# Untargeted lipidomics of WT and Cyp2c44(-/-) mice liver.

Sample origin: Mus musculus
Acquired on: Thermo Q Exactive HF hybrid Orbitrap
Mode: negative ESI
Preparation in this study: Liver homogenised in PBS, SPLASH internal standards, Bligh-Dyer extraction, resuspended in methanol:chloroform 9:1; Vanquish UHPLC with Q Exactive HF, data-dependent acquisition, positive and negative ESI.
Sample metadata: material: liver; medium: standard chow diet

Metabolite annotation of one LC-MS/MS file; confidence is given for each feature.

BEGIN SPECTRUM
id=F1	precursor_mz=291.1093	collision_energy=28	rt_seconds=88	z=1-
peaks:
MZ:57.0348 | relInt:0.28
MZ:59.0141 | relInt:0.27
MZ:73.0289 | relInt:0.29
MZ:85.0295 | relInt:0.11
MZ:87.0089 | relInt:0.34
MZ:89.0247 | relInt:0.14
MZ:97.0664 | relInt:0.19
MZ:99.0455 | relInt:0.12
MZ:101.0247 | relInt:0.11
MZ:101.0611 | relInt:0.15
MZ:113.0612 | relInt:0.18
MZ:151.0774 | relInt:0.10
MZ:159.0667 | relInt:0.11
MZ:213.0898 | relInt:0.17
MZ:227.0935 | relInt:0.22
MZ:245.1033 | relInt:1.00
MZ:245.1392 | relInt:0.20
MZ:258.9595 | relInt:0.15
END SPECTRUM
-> Composition C12H19O8-; not identified further.
Peak assignments: 57.0348 = C3H5O-; 59.0141 = C2H3O2-; 73.0289 = C3H5O2-; 85.0295 = C4H5O2-; 87.0089 = C3H3O3-; 89.0247 = C3H5O3-; 97.0664 = C6H9O-; 99.0455 = C5H7O2-; 101.0247 = C4H5O3-; 101.0611 = C5H9O2-; 113.0612 = C6H9O2-; 151.0774 = C9H11O2-; 159.0667 = C7H11O4-; 227.0935 = C11H15O5- loss of CH2O2 + H2O; 245.1033 = C11H17O6- loss of CH2O2

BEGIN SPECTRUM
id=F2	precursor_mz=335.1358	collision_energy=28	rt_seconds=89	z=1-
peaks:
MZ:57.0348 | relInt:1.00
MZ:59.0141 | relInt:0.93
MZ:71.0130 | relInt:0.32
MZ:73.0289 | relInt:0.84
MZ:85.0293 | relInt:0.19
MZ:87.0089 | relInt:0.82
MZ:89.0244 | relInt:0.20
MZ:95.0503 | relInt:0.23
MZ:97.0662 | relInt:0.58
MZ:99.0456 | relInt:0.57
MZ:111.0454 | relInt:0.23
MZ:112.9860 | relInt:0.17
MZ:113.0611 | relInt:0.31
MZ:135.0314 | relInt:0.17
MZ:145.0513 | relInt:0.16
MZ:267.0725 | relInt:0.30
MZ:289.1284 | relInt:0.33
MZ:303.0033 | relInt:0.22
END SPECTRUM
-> Composition C14H23O9-; not identified further. Another ion of the same compound would help confirm this.
Peak assignments: 57.0348 = C3H5O-; 59.0141 = C2H3O2-; 71.0130 = C3H3O2-; 73.0289 = C3H5O2-; 85.0293 = C4H5O2-; 87.0089 = C3H3O3-; 89.0244 = C3H5O3-; 95.0503 = C6H7O-; 97.0662 = C6H9O-; 99.0456 = C5H7O2-; 111.0454 = C6H7O2-; 113.0611 = C6H9O2-; 145.0513 = C6H9O4-; 267.0725 = C9H15O9- loss of C5H8

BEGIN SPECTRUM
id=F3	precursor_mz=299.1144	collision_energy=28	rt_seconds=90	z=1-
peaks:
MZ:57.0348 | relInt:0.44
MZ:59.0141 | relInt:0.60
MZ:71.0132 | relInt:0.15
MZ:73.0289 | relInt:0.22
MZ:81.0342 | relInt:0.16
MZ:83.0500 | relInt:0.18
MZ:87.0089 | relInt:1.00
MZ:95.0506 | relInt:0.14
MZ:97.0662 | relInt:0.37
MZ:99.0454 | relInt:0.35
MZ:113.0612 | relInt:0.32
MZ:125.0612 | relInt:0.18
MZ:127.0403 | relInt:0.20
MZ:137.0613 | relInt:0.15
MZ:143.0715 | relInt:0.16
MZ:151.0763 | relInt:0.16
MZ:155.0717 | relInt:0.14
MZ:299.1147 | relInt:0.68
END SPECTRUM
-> Composition C14H19O7-; not identified further.
Peak assignments: 57.0348 = C3H5O-; 59.0141 = C2H3O2-; 71.0132 = C3H3O2-; 73.0289 = C3H5O2-; 81.0342 = C5H5O-; 83.0500 = C5H7O-; 87.0089 = C3H3O3-; 95.0506 = C6H7O-; 97.0662 = C6H9O-; 99.0454 = C5H7O2-; 113.0612 = C6H9O2-; 125.0612 = C7H9O2-; 127.0403 = C6H7O3-; 137.0613 = C8H9O2-; 143.0715 = C7H11O3-; 151.0763 = C9H11O2-; 155.0717 = C8H11O3-; 299.1147 = precursor

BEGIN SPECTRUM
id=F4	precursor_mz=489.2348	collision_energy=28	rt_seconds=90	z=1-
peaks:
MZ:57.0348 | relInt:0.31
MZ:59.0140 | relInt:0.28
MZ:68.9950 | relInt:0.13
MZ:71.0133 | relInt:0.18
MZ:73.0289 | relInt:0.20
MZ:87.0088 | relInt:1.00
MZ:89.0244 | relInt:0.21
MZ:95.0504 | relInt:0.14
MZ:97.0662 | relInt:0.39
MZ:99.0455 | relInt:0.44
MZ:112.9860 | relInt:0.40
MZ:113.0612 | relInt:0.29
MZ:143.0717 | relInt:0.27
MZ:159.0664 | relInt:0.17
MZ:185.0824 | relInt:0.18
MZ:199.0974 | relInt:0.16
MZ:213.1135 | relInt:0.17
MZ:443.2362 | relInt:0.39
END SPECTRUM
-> Composition C23H37O11-; not identified further.
Peak assignments: 57.0348 = C3H5O-; 59.0140 = C2H3O2-; 71.0133 = C3H3O2-; 73.0289 = C3H5O2-; 87.0088 = C3H3O3-; 89.0244 = C3H5O3-; 95.0504 = C6H7O-; 97.0662 = C6H9O-; 99.0455 = C5H7O2-; 113.0612 = C6H9O2-; 143.0717 = C7H11O3-; 159.0664 = C7H11O4-; 185.0824 = C9H13O4-; 199.0974 = C10H15O4-; 213.1135 = C11H17O4-

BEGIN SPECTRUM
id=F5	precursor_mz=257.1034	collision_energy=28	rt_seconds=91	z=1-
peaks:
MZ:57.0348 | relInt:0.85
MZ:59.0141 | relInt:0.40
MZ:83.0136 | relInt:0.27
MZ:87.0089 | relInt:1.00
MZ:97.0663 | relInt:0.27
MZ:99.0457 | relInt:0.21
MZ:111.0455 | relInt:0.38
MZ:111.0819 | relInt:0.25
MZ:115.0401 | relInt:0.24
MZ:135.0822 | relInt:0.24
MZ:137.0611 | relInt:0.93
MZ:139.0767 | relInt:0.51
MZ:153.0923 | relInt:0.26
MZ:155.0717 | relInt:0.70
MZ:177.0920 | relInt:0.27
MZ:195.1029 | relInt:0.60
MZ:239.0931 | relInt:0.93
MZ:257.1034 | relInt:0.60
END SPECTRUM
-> Composition C12H17O6-; not identified further.
Peak assignments: 57.0348 = C3H5O-; 59.0141 = C2H3O2-; 83.0136 = C4H3O2-; 87.0089 = C3H3O3-; 97.0663 = C6H9O-; 99.0457 = C5H7O2-; 111.0455 = C6H7O2-; 111.0819 = C7H11O-; 115.0401 = C5H7O3-; 135.0822 = C9H11O-; 137.0611 = C8H9O2-; 139.0767 = C8H11O2-; 153.0923 = C9H13O2-; 155.0717 = C8H11O3-; 177.0920 = C11H13O2- loss of CH4O4; 195.1029 = C11H15O3- loss of CH2O3; 239.0931 = C12H15O5- loss of H2O; 257.1034 = precursor

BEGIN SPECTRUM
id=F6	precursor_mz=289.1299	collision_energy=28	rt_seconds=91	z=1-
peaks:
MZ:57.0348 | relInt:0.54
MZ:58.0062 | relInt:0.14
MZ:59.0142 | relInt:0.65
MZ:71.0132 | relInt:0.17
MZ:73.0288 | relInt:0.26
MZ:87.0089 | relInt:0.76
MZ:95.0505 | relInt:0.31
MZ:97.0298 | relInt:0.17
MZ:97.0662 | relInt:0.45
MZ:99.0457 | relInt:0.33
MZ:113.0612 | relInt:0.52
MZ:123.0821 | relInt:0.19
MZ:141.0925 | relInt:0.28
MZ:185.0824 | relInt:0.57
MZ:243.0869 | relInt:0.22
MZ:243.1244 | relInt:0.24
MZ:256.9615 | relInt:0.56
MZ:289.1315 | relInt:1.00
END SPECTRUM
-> Unknown.

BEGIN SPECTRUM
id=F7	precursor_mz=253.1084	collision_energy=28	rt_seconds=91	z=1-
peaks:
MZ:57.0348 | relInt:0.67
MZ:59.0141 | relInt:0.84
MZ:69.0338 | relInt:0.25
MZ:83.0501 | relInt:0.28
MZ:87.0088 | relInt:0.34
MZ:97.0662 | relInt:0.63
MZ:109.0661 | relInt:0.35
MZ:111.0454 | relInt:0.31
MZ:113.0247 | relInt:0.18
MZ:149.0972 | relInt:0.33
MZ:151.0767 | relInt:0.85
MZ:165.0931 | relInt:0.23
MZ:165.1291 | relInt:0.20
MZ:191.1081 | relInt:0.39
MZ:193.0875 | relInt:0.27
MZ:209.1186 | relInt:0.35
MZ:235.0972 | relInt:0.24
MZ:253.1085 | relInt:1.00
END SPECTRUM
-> Composition C13H17O5-; not identified further.
Peak assignments: 57.0348 = C3H5O-; 59.0141 = C2H3O2-; 69.0338 = C4H5O-; 83.0501 = C5H7O-; 87.0088 = C3H3O3-; 97.0662 = C6H9O-; 109.0661 = C7H9O-; 111.0454 = C6H7O2-; 113.0247 = C5H5O3-; 149.0972 = C10H13O-; 151.0767 = C9H11O2-; 165.0931 = C10H13O2- loss of C3H4O3; 165.1291 = C11H17O- loss of C2O4; 191.1081 = C12H15O2- loss of CH2O3; 193.0875 = C11H13O3- loss of C2H4O2; 209.1186 = C12H17O3- loss of CO2; 235.0972 = C13H15O4- loss of H2O; 253.1085 = precursor

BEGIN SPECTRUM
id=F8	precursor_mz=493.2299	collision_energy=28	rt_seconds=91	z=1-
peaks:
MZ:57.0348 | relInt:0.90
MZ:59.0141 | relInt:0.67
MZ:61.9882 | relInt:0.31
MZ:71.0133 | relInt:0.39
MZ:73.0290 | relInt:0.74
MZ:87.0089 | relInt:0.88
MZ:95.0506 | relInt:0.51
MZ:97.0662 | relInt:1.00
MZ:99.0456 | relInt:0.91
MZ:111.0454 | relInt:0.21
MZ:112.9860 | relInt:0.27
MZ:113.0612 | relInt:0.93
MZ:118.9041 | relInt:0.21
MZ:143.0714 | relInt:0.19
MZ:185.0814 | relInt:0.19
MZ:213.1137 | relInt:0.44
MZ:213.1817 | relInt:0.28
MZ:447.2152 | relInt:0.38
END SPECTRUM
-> Composition C22H37O12-; not identified further.
Peak assignments: 57.0348 = C3H5O-; 59.0141 = C2H3O2-; 71.0133 = C3H3O2-; 73.0290 = C3H5O2-; 87.0089 = C3H3O3-; 95.0506 = C6H7O-; 97.0662 = C6H9O-; 99.0456 = C5H7O2-; 111.0454 = C6H7O2-; 113.0612 = C6H9O2-; 143.0714 = C7H11O3-; 185.0814 = C9H13O4-; 213.1137 = C11H17O4-

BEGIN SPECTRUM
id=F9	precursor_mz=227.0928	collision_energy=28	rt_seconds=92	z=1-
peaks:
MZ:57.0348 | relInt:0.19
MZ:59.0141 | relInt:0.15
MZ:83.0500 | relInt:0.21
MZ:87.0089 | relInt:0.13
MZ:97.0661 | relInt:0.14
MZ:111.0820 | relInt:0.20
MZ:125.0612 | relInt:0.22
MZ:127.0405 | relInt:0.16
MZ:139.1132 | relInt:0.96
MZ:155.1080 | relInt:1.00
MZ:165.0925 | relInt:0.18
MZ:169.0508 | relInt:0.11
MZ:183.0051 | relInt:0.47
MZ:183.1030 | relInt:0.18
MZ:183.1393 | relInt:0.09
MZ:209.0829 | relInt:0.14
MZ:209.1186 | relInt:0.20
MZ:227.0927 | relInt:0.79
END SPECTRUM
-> C11H15O5-; most likely C11H16O5 as [M-H]-. No structure assigned.
Peak assignments: 57.0348 = C3H5O-; 59.0141 = C2H3O2-; 83.0500 = C5H7O-; 87.0089 = C3H3O3-; 97.0661 = C6H9O-; 111.0820 = C7H11O-; 125.0612 = C7H9O2-; 127.0405 = C6H7O3-; 139.1132 = C9H15O- loss of C2O4; 155.1080 = C9H15O2- loss of C2O3; 165.0925 = C10H13O2- loss of CH2O3; 169.0508 = C8H9O4- loss of C3H6O; 183.1030 = C10H15O3- loss of CO2; 209.0829 = C11H13O4- loss of H2O; 227.0927 = precursor

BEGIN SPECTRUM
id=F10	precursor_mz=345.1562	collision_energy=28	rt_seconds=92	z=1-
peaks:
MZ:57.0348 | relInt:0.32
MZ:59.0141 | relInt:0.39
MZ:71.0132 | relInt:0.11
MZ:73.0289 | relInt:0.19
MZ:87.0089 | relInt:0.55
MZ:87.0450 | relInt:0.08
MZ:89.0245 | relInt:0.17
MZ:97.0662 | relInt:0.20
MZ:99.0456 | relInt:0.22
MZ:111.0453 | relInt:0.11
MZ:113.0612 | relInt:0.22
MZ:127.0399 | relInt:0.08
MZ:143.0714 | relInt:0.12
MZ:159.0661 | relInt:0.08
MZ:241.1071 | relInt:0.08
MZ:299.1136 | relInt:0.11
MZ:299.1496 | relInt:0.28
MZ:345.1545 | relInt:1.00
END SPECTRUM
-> Composition C16H25O8-; not identified further.
Peak assignments: 57.0348 = C3H5O-; 59.0141 = C2H3O2-; 71.0132 = C3H3O2-; 73.0289 = C3H5O2-; 87.0089 = C3H3O3-; 87.0450 = C4H7O2-; 89.0245 = C3H5O3-; 97.0662 = C6H9O-; 99.0456 = C5H7O2-; 111.0453 = C6H7O2-; 113.0612 = C6H9O2-; 127.0399 = C6H7O3-; 143.0714 = C7H11O3-; 159.0661 = C7H11O4-; 299.1136 = C14H19O7- loss of C2H6O; 299.1496 = C15H23O6- loss of CH2O2; 345.1545 = precursor

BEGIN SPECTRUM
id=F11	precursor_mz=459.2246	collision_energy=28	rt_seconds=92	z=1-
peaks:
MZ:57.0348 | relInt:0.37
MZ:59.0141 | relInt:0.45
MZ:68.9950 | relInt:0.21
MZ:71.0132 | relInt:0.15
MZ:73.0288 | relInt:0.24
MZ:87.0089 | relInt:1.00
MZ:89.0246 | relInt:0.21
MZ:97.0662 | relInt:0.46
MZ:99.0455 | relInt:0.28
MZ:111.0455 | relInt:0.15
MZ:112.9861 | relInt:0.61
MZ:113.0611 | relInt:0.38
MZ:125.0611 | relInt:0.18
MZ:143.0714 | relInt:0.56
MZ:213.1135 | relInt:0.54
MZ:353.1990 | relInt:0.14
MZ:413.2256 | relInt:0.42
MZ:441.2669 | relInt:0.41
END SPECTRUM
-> Composition C22H35O10-; not identified further.
Peak assignments: 57.0348 = C3H5O-; 59.0141 = C2H3O2-; 71.0132 = C3H3O2-; 73.0288 = C3H5O2-; 87.0089 = C3H3O3-; 89.0246 = C3H5O3-; 97.0662 = C6H9O-; 99.0455 = C5H7O2-; 111.0455 = C6H7O2-; 113.0611 = C6H9O2-; 125.0611 = C7H9O2-; 143.0714 = C7H11O3-; 213.1135 = C11H17O4-; 353.1990 = C19H29O6-

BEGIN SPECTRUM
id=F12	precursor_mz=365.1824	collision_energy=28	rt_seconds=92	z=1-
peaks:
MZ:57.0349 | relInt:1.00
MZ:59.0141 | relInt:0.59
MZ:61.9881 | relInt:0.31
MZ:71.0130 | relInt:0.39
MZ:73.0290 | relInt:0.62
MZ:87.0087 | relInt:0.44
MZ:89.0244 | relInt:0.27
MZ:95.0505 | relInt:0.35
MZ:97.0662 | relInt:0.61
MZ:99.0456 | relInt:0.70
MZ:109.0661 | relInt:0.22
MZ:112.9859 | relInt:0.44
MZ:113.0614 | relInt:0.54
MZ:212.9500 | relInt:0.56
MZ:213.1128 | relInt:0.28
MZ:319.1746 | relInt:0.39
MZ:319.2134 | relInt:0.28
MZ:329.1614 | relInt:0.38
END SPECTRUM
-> Composition C16H29O9-; not identified further.
Peak assignments: 57.0349 = C3H5O-; 59.0141 = C2H3O2-; 71.0130 = C3H3O2-; 73.0290 = C3H5O2-; 87.0087 = C3H3O3-; 89.0244 = C3H5O3-; 95.0505 = C6H7O-; 97.0662 = C6H9O-; 99.0456 = C5H7O2-; 109.0661 = C7H9O-; 113.0614 = C6H9O2-; 213.1128 = C11H17O4-; 329.1614 = C16H25O7- loss of 2 H2O

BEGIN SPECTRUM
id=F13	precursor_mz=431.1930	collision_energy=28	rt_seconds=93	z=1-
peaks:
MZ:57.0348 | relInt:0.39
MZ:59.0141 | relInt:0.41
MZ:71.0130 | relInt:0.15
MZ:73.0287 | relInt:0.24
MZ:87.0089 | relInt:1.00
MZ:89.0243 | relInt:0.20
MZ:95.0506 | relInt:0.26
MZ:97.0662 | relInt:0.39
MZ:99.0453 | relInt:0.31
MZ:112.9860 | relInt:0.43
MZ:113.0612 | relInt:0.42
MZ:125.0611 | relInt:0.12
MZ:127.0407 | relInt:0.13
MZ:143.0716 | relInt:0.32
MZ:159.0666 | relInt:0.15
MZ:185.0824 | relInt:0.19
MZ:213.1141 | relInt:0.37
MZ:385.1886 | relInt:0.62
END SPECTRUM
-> Composition C20H31O10-; not identified further.
Peak assignments: 57.0348 = C3H5O-; 59.0141 = C2H3O2-; 71.0130 = C3H3O2-; 73.0287 = C3H5O2-; 87.0089 = C3H3O3-; 89.0243 = C3H5O3-; 95.0506 = C6H7O-; 97.0662 = C6H9O-; 99.0453 = C5H7O2-; 113.0612 = C6H9O2-; 125.0611 = C7H9O2-; 127.0407 = C6H7O3-; 143.0716 = C7H11O3-; 159.0666 = C7H11O4-; 185.0824 = C9H13O4-; 213.1141 = C11H17O4-; 385.1886 = C19H29O8- loss of CH2O2

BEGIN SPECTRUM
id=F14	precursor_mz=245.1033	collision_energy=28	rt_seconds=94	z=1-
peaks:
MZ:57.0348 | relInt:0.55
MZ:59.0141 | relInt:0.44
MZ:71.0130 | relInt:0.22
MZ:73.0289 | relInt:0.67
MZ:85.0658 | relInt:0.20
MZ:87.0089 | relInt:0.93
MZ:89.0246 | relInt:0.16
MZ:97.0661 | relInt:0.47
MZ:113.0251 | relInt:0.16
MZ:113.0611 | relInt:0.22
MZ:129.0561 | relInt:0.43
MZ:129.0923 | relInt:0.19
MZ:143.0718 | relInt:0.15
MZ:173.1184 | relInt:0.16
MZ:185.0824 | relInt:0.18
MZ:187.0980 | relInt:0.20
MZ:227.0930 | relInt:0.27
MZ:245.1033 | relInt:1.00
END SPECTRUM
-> Composition C11H17O6-; not identified further.
Peak assignments: 57.0348 = C3H5O-; 59.0141 = C2H3O2-; 71.0130 = C3H3O2-; 73.0289 = C3H5O2-; 85.0658 = C5H9O-; 87.0089 = C3H3O3-; 89.0246 = C3H5O3-; 97.0661 = C6H9O-; 113.0251 = C5H5O3-; 113.0611 = C6H9O2-; 129.0561 = C6H9O3-; 129.0923 = C7H13O2-; 143.0718 = C7H11O3-; 173.1184 = C9H17O3- loss of C2O3; 185.0824 = C9H13O4- loss of C2H4O2; 187.0980 = C9H15O4- loss of C2H2O2; 227.0930 = C11H15O5- loss of H2O; 245.1033 = precursor

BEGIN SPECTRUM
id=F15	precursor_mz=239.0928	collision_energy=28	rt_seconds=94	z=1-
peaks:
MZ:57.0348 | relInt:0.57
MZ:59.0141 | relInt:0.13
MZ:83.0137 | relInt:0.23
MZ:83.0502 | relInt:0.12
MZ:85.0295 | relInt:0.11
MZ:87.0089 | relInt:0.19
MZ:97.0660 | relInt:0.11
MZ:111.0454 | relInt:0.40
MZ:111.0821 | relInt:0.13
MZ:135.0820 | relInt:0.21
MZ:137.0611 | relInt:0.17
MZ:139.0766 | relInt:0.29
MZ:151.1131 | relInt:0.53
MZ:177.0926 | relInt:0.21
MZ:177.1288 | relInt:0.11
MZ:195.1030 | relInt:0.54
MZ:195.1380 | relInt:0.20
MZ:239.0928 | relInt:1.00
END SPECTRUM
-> Composition C12H15O5-; not identified further.
Peak assignments: 57.0348 = C3H5O-; 59.0141 = C2H3O2-; 83.0137 = C4H3O2-; 83.0502 = C5H7O-; 85.0295 = C4H5O2-; 87.0089 = C3H3O3-; 97.0660 = C6H9O-; 111.0454 = C6H7O2-; 111.0821 = C7H11O-; 135.0820 = C9H11O-; 137.0611 = C8H9O2-; 139.0766 = C8H11O2-; 151.1131 = C10H15O- loss of C2O4; 177.0926 = C11H13O2- loss of CH2O3; 195.1030 = C11H15O3- loss of CO2; 239.0928 = precursor

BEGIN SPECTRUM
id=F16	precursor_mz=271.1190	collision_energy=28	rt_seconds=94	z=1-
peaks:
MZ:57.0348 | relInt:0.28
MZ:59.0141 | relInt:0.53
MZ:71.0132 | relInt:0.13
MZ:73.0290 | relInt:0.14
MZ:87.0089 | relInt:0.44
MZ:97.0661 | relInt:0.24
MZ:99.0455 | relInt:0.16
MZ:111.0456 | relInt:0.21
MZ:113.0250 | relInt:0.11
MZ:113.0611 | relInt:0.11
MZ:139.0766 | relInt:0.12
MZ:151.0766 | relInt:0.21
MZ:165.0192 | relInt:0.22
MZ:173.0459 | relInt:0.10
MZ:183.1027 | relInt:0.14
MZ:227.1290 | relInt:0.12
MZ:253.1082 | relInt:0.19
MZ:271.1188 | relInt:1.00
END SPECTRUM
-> Composition C13H19O6-; not identified further.
Peak assignments: 57.0348 = C3H5O-; 59.0141 = C2H3O2-; 71.0132 = C3H3O2-; 73.0290 = C3H5O2-; 87.0089 = C3H3O3-; 97.0661 = C6H9O-; 99.0455 = C5H7O2-; 111.0456 = C6H7O2-; 113.0250 = C5H5O3-; 113.0611 = C6H9O2-; 139.0766 = C8H11O2-; 151.0766 = C9H11O2-; 173.0459 = C7H9O5- loss of C6H10O; 183.1027 = C10H15O3- loss of C3H4O3; 227.1290 = C12H19O4- loss of CO2; 253.1082 = C13H17O5- loss of H2O; 271.1188 = precursor

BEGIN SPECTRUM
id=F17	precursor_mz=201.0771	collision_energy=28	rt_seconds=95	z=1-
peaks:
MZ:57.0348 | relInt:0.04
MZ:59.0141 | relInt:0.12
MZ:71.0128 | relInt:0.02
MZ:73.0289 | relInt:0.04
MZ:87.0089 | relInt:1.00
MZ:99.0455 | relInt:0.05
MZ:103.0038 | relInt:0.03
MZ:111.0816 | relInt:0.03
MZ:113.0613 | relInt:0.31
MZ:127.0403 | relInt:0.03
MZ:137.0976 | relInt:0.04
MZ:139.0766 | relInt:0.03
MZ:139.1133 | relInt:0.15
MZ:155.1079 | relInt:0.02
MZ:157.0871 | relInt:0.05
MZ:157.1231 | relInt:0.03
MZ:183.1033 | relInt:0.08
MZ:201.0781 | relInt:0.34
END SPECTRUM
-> Tentative composition C9H13O5-.
Peak assignments: 57.0348 = C3H5O-; 59.0141 = C2H3O2-; 73.0289 = C3H5O2-; 87.0089 = C3H3O3-; 99.0455 = C5H7O2-; 113.0613 = C6H9O2- loss of C3H4O3; 157.0871 = C8H13O3- loss of CO2; 201.0781 = precursor

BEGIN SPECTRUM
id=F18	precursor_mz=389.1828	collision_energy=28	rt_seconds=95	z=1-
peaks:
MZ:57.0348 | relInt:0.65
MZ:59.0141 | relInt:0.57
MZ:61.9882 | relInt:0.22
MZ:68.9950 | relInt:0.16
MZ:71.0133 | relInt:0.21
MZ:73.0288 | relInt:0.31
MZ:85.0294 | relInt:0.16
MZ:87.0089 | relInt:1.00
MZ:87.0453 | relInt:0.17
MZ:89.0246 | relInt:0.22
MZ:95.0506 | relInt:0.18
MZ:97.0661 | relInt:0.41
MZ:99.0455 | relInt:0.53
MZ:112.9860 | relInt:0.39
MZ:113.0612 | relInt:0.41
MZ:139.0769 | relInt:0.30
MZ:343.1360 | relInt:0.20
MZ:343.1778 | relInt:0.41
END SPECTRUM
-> Composition C18H29O9-; not identified further.
Peak assignments: 57.0348 = C3H5O-; 59.0141 = C2H3O2-; 71.0133 = C3H3O2-; 73.0288 = C3H5O2-; 85.0294 = C4H5O2-; 87.0089 = C3H3O3-; 87.0453 = C4H7O2-; 89.0246 = C3H5O3-; 95.0506 = C6H7O-; 97.0661 = C6H9O-; 99.0455 = C5H7O2-; 113.0612 = C6H9O2-; 139.0769 = C8H11O2-; 343.1778 = C17H27O7- loss of CH2O2

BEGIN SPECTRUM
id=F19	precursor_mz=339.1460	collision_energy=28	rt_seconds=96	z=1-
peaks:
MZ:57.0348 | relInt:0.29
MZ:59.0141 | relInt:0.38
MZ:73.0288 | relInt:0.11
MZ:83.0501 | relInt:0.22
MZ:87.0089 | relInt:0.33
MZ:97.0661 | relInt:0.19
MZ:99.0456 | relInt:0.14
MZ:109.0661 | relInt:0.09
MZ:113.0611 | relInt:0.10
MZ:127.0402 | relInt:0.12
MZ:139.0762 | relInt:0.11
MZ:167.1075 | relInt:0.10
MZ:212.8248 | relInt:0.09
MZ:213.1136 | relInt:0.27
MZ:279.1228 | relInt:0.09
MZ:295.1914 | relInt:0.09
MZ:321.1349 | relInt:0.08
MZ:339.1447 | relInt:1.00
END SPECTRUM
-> Composition C17H23O7-; not identified further.
Peak assignments: 57.0348 = C3H5O-; 59.0141 = C2H3O2-; 73.0288 = C3H5O2-; 83.0501 = C5H7O-; 87.0089 = C3H3O3-; 97.0661 = C6H9O-; 99.0456 = C5H7O2-; 109.0661 = C7H9O-; 113.0611 = C6H9O2-; 127.0402 = C6H7O3-; 139.0762 = C8H11O2-; 167.1075 = C10H15O2-; 213.1136 = C11H17O4-; 321.1349 = C17H21O6- loss of H2O; 339.1447 = precursor

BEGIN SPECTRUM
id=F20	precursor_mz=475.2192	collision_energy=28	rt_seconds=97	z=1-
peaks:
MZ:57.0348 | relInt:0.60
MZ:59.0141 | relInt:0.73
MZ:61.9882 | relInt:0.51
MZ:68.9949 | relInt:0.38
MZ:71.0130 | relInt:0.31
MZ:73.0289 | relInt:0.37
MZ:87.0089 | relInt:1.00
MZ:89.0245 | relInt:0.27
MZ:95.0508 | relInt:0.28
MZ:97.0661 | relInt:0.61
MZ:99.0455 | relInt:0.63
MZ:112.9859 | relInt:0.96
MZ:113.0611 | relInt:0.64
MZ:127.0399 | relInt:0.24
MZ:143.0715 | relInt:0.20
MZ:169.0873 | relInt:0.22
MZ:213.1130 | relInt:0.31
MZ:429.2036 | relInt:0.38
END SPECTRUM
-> Composition C22H35O11-; not identified further.
Peak assignments: 57.0348 = C3H5O-; 59.0141 = C2H3O2-; 71.0130 = C3H3O2-; 73.0289 = C3H5O2-; 87.0089 = C3H3O3-; 89.0245 = C3H5O3-; 95.0508 = C6H7O-; 97.0661 = C6H9O-; 99.0455 = C5H7O2-; 113.0611 = C6H9O2-; 127.0399 = C6H7O3-; 143.0715 = C7H11O3-; 169.0873 = C9H13O3-; 213.1130 = C11H17O4-
